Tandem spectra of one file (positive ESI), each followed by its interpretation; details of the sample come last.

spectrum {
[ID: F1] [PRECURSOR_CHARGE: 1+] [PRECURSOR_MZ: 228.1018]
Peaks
69.0706: 14
114.0552: 45 = C5H8NO2+
115.0547: 25
117.0699: 21
155.0857: 10
165.0699: 117 = C13H9+ (loss of CH5NO2)
167.0729: 18
180.0807: 63 = C13H10N+ (loss of CH4O2)
182.0965: 999 = C13H12N+ (loss of CH2O2)
182.1165: 22
200.1077: 18
228.1019: 720 = C14H14NO2+ precursor
}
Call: The ion is C14H14NO2+. Elutes at 199 s.

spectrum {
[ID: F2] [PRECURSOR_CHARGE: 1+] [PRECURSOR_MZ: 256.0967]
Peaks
115.0545: 35
117.0702: 20
165.0698: 154 = C13H9+ (loss of C2H5NO3)
167.0728: 38
180.0809: 57 = C13H10N+ (loss of C2H4O3)
182.0964: 999 = C13H12N+ (loss of C2H2O3)
200.1070: 17
210.0912: 441 = C14H12NO+ (loss of CH2O2)
224.1868: 10
228.1017: 920 = C14H14NO2+ (loss of CO)
256.0966: 12 = C15H14NO3+ precursor
}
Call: C15H14NO3+; most likely C15H13NO3 as [M+H]+. No structure assigned. Elutes at 199 s.
Structure candidates for C15H13NO3 [M+H]+, most likely first: O=Cc1ccc2n1C(Cc1ccccc1)C(=O)OC2 (31%); not listed (69%)

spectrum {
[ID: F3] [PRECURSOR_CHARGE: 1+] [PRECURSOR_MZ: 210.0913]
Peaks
111.9577: 11
114.0553: 14
115.0544: 108 = C9H7+ (loss of C5H5NO)
141.0697: 17 = C11H9+ (loss of C3H3NO)
144.9611: 14
165.0699: 287 = C13H9+ (loss of CH3NO)
167.0729: 161 = C12H9N+•
180.0805: 35 = C13H10N+ (loss of CH2O)
181.0886: 47 = C13H11N+•
182.0966: 282 = C13H12N+ (loss of CO)
193.0648: 28 = C14H9O+ (loss of NH3)
195.0684: 18
208.0758: 38
210.0913: 999 = C14H12NO+ precursor
}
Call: The ion is C14H12NO+. Elutes at 200 s.

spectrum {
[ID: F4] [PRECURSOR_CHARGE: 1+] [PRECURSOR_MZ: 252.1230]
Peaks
68.0753: 54
85.0287: 156 = C4H5O2+
104.1076: 70 = C5H14NO+
121.0890: 457 = C8H11N+•
122.0964: 144 = C8H12N+
160.1117: 69 = C11H14N+ (loss of C2H4O4)
188.1069: 999 = C12H14NO+ (loss of CH2O2 + H2O)
206.1171: 573 = C12H16NO2+ (loss of CH2O2)
224.1862: 183
234.1128: 354 = C13H16NO3+ (loss of H2O)
252.1238: 211 = C13H18NO4+ precursor
}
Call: C13H18NO4+; most likely C13H17NO4 as [M+H]+. No structure assigned. Elutes at 201 s.
Structure candidates for C13H17NO4 [M+H]+, most likely first: Cc1cccc(C)c1NC(CCC(=O)O)C(=O)O (in silico) (14%); Cc1cc(C)cc(NC(CCC(=O)O)C(=O)O)c1 (in silico) (4%); not listed (82%)

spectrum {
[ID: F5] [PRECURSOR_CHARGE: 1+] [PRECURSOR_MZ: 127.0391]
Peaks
53.0394: 51 = C4H5+ (loss of C2H2O3)
55.0186: 150 = C3H3O+ (loss of C3H4O2)
71.0498: 125 = C4H7O+ (loss of C2O2)
81.0340: 128 = C5H5O+ (loss of CH2O2)
81.0702: 54
99.0445: 83 = C5H7O2+ (loss of CO)
109.0287: 144 = C6H5O2+ (loss of H2O)
113.1236: 45
116.9672: 42
127.0392: 999 = C6H7O3+ precursor
}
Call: The ion is C6H7O3+. Elutes at 201 s.

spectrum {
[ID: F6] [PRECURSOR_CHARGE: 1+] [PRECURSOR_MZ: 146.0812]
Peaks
55.9351: 72
56.0501: 117 = C3H6N+ (loss of C3H6O3)
70.9238: 21
74.0605: 118 = C3H8NO+ (loss of C3H4O2)
83.0502: 23
90.9481: 30
100.0483: 35
100.0762: 69 = C5H10NO+ (loss of CH2O2)
118.0865: 999 = C5H12NO2+ (loss of CO)
118.9677: 28
128.0708: 46 = C6H10NO2+ (loss of H2O)
146.0813: 183 = C6H12NO3+ precursor
}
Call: C6H12NO3+; most likely C6H11NO3 as [M+H]+. No structure assigned. Elutes at 207 s.
Structure candidates, most likely first: 4-(2-hydroxyethyl)morpholin-2-one, O=C1CN(CCO)CCO1 as [M+H]+ (20%); Bicine, O=C(O)CN(CCO)CCO as [M+H-H2O]+ (19%); 3-(2-hydroxyethylamino)oxolan-2-one, O=C1OCCC1NCCO as [M+H]+ (4%); not listed (57%)

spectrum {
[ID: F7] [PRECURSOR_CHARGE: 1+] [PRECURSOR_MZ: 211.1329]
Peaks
69.0706: 85 = C5H9+
71.0498: 111 = C4H7O+
95.0861: 56 = C7H11+
111.0445: 179 = C6H7O2+
111.0802: 50 = C7H11O+
123.0807: 999 = C8H11O+ (loss of C4H8O2)
125.0962: 162 = C8H13O+ (loss of C4H6O2)
141.0913: 48 = C8H13O2+ (loss of C4H6O)
151.1114: 156 = C10H15O+ (loss of C2H4O2)
153.0911: 793 = C9H13O2+ (loss of C3H6O)
165.1276: 123 = C11H17O+ (loss of CH2O2)
193.1221: 65 = C12H17O2+ (loss of H2O)
193.1590: 91
211.1327: 822 = C12H19O3+ precursor
}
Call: The ion is C12H19O3+. Elutes at 211 s.

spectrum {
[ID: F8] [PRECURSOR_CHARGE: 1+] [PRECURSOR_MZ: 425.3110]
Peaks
57.0341: 99 = C3H5O+
58.0146: 38
59.0499: 999 = C3H7O+
116.0134: 45
117.0914: 158 = C6H13O2+
224.1639: 68
224.1867: 112
346.9939: 44
}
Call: Best structure, with high confidence: PPG (7), CC(O)COC(C)COC(C)COC(C)COC(C)COC(C)COC(C)CO (C21H44O8, [M+H]+). Elutes at 220 s.
Structure candidates for C21H44O8 [M+H]+, most likely first: PPG (7), CC(O)COC(C)COC(C)COC(C)COC(C)COC(C)COC(C)CO (95%); not listed (5%)

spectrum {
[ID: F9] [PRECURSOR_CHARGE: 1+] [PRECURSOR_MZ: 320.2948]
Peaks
58.0658: 318 = C3H8N+
91.0547: 878 = C7H7+
185.0942: 57
212.2357: 57
219.9083: 118
219.9449: 166
224.1647: 65
228.2322: 390 = C14H30NO+ (loss of C7H8)
259.9427: 63
320.2948: 999 = C21H38NO+ precursor
}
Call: C21H38NO+; most likely C21H38NO as [M]+. No structure assigned. Elutes at 221 s.
Structure candidates for C21H38NO [M]+, most likely first: benzyl-(12-hydroxydodecyl)-dimethylazanium, C[N+](C)(CCCCCCCCCCCCO)Cc1ccccc1 (48%); benzyl-(2-hydroxydodecyl)-dimethylazanium, CCCCCCCCCCC(O)C[N+](C)(C)Cc1ccccc1 (12%); benzyl-(11-hydroxydodecyl)-dimethylazanium, CC(O)CCCCCCCCCC[N+](C)(C)Cc1ccccc1 (10%); not listed (30%)

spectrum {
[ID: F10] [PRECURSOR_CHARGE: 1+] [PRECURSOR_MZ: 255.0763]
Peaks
65.9294: 16
181.0762: 100 = C12H9N2+ (loss of C2H2O3)
209.0705: 46 = C13H9N2O+ (loss of CH2O2)
224.1612: 37
227.0814: 999 = C13H11N2O2+ (loss of CO)
227.1017: 17
255.0764: 443 = C14H11N2O3+ precursor
}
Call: C14H11N2O3+; most likely C14H10N2O3 as [M+H]+. No structure assigned. Elutes at 241 s.
Structure candidates for C14H10N2O3 [M+H]+, most likely first: 9H-Pyrido(3,4-b)indole-3-carboxylic acid, 1-acetyl-, CC(=O)c1nc(C(=O)O)cc2c1[nH]c1ccccc12 (15%); O=C(O)c1cc2c([nH]c3ccccc32)c(C=CO)n1 (in silico) (5%); 5-methyl-4-oxo-1H-1,10-phenanthroline-2-carboxylic acid, Cc1cc2cccnc2c2[nH]c(C(=O)O)cc(=O)c12 (3%); not listed (77%)

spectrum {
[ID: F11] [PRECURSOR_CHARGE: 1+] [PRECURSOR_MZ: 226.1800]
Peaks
55.0550: 266 = C4H7+
57.0706: 241 = C4H9+
67.0548: 238 = C5H7+
69.0705: 300 = C5H9+
81.0704: 593 = C6H9+
83.0861: 613 = C6H11+
93.0702: 195 = C7H9+
95.0859: 521 = C7H11+
97.1015: 452 = C7H13+
107.0858: 340 = C8H11+
121.1013: 300 = C9H13+
163.1479: 521 = C12H19+ (loss of CH5NO2)
180.1746: 999 = C12H22N+ (loss of CH2O2)
226.1801: 775 = C13H24NO2+ precursor
}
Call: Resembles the [M+H-H2O]+ spectrum of FA 13:1;O2 (m/z 227.1642); the precursor differs by +HN -O. Ion formula C13H24NO2+. Probably O replaced by NH (such as acid to amide); the site is not known. The link is tentative. Elutes at 242 s.

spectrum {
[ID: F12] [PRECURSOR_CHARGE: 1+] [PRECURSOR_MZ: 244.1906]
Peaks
67.0548: 82 = C5H7+
69.0706: 110 = C5H9+
81.0703: 234 = C6H9+
83.0860: 200 = C6H11+
95.0859: 152 = C7H11+
97.1016: 129 = C7H13+
107.0858: 126 = C8H11+
121.1013: 103 = C9H13+
163.1483: 327 = C12H19+ (loss of CH7NO3)
180.1747: 436 = C12H22N+ (loss of CH2O2 + H2O)
181.1580: 85
198.1852: 80 = C12H24NO+ (loss of CH2O2)
218.1880: 382
226.1801: 999 = C13H24NO2+ (loss of H2O)
}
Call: C13H26NO3+; most likely C13H25NO3 as [M+H]+. No structure assigned. Elutes at 242 s.
Structure candidates for C13H25NO3 [M+H]+, most likely first: 13-amino-13-oxotridecanoic acid, NC(=O)CCCCCCCCCCCC(=O)O (in silico) (21%); not listed (79%)

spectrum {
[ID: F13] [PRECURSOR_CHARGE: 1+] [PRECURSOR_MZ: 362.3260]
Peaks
57.0706: 53 = C4H9+
70.0657: 153 = C4H8N+
71.0862: 30 = C5H11+
84.0814: 19
86.0969: 22
88.0762: 121 = C4H10NO+
102.0917: 71 = C5H12NO+
132.1020: 94 = C6H14NO2+
146.1176: 101 = C7H16NO2+
212.2370: 32 = C14H30N+
256.2633: 457 = C16H34NO+
300.2895: 595 = C18H38NO2+ (loss of C2H6O2)
344.3159: 38 = C20H42NO3+ (loss of H2O)
362.3260: 999 = C20H44NO4+ precursor
}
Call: The ion is C20H44NO4+. Elutes at 253 s.

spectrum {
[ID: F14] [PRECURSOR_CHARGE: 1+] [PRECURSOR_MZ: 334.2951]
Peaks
56.0503: 51 = C3H6N+
58.0658: 78 = C3H8N+
74.0608: 54 = C3H8NO+
86.0603: 50 = C4H8NO+
88.0449: 44
88.0761: 149 = C4H10NO+
104.0706: 42 = C4H10NO2+
166.1077: 77 = C6H16NO4+
242.2476: 480 = C15H32NO+ (loss of C3H8O3)
260.1407: 60
286.2737: 186
288.1373: 47
298.3102: 150
334.2948: 999 = C18H40NO4+ precursor
}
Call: The ion is C18H40NO4+. Elutes at 254 s.
Structure candidates for C18H40NO4 [M]+, most likely first: CCCCCCCCCCCC[N+](CO)(CCO)CC(O)CO (in silico) (12%); CCCCCCCCCCCC[N+](CCO)(CCO)CC(O)O (in silico) (4%); not listed (84%)

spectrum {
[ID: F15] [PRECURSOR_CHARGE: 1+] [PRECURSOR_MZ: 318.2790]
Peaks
57.0707: 58 = C4H9+
67.0547: 41 = C5H7+
71.0497: 154 = C4H7O+
71.0861: 70 = C5H11+
81.0703: 65 = C6H9+
88.0760: 54 = C4H10NO+
91.0547: 117 = C7H7+
95.0858: 62 = C7H11+
109.1012: 48 = C8H13+
136.1125: 87 = C9H14N+
141.1275: 41 = C9H17O+
183.1743: 999 = C12H23O+
224.1828: 38
256.2642: 163
}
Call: The ion is C21H36NO+. Likely class: Benzene and substituted derivatives. Elutes at 259 s.

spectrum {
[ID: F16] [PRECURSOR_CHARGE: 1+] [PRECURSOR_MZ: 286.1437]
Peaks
95.0493: 98 = C6H7O+
119.0494: 419 = C8H7O+
120.0806: 40
121.0886: 155 = C8H11N+•
122.0968: 271 = C8H12N+
123.0443: 999 = C7H7O2+
146.0965: 118 = C10H12N+
147.0441: 522 = C9H7O2+
165.0548: 953 = C9H9O3+
224.1649: 68
224.1870: 40
232.8403: 37
240.1380: 615 = C16H18NO+ (loss of CH2O2)
286.1439: 96 = C17H20NO3+ precursor
}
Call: C17H20NO3+; most likely C17H19NO3 as [M+H]+. No structure assigned. Elutes at 264 s.

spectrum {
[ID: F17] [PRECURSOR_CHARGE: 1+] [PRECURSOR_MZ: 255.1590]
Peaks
57.0706: 150 = C4H9+
95.0856: 68 = C7H11+
109.1016: 215 = C8H13+
111.0804: 56 = C7H11O+
125.0959: 62 = C8H13O+
135.0802: 57 = C9H11O+
137.0965: 78 = C9H13O+
139.0753: 178 = C8H11O2+
149.1325: 148 = C11H17+
151.1481: 149 = C11H19+
167.1431: 97 = C11H19O+ (loss of C3H4O3)
191.1429: 56 = C13H19O+ (loss of CH2O2 + H2O)
195.1380: 999 = C12H19O2+ (loss of C2H4O2)
219.8134: 111
}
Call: C14H23O4+; most likely C14H22O4 as [M+H]+. No structure assigned. Elutes at 265 s.

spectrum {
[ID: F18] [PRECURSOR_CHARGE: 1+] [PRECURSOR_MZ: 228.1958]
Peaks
55.0549: 161 = C4H7+
57.0704: 165 = C4H9+
67.0547: 461 = C5H7+
69.0704: 249 = C5H9+
81.0705: 499 = C6H9+
83.0859: 307 = C6H11+
95.0860: 999 = C7H11+
97.1013: 191 = C7H13+
109.1013: 536 = C8H13+
133.1014: 155 = C10H13+ (loss of C3H13NO2)
175.1487: 207 = C13H19+ (loss of 2 H2O + NH3)
193.1584: 148 = C13H21O+ (loss of H2O + NH3)
208.2504: 114
224.1757: 269
}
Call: The ion is C13H26NO2+. Elutes at 267 s.

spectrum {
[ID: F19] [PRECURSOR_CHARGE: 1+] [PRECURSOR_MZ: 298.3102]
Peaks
57.0706: 230 = C4H9+
60.0814: 134 = C3H10N+
67.0549: 68 = C5H7+
71.0862: 160 = C5H11+
81.0703: 96 = C6H9+
83.0857: 67 = C6H11+
85.1016: 121 = C6H13+
95.0858: 216 = C7H11+
109.1015: 111 = C8H13+
224.1836: 69
239.2090: 64
239.2368: 999 = C16H31O+ (loss of C3H9N)
284.0295: 94
298.3104: 883 = C19H40NO+ precursor
}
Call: C19H40NO+; most likely C19H40NO as [M]+. No structure assigned. Elutes at 280 s.
Structure candidates for C19H40NO [M]+, most likely first: CCCCCCCCCCCCC(=O)CCC[N+](C)(C)C (in silico) (15%); trimethyl(5-oxohexadecyl)azanium, CCCCCCCCCCCC(=O)CCCC[N+](C)(C)C (5%); not listed (80%)

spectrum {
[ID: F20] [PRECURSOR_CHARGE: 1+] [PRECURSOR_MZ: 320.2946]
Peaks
58.0658: 349 = C3H8N+
107.0494: 929 = C7H7O+
212.2372: 386 = C14H30N+
214.2522: 76
224.1663: 111
252.8707: 40
320.2950: 999 = C21H38NO+ precursor
}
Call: C21H38NO+; most likely C21H38NO as [M]+. No structure assigned. Elutes at 281 s.
Structure candidates for C21H38NO [M]+, most likely first: dodecyl-[(3-hydroxyphenyl)methyl]-dimethylazanium, CCCCCCCCCCCC[N+](C)(C)Cc1cccc(O)c1 (28%); CCCCCCCCCCCC[N+](C)(C)C(O)c1ccccc1 (in silico) (12%); not listed (60%)

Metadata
The study covers: Botrytis cinerea, Bacillus subtilis
Acquired on: Q Exactive HF
Sample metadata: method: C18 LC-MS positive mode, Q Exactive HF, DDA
Dataset: Botrytis-Bacillus - Interaction
Accession: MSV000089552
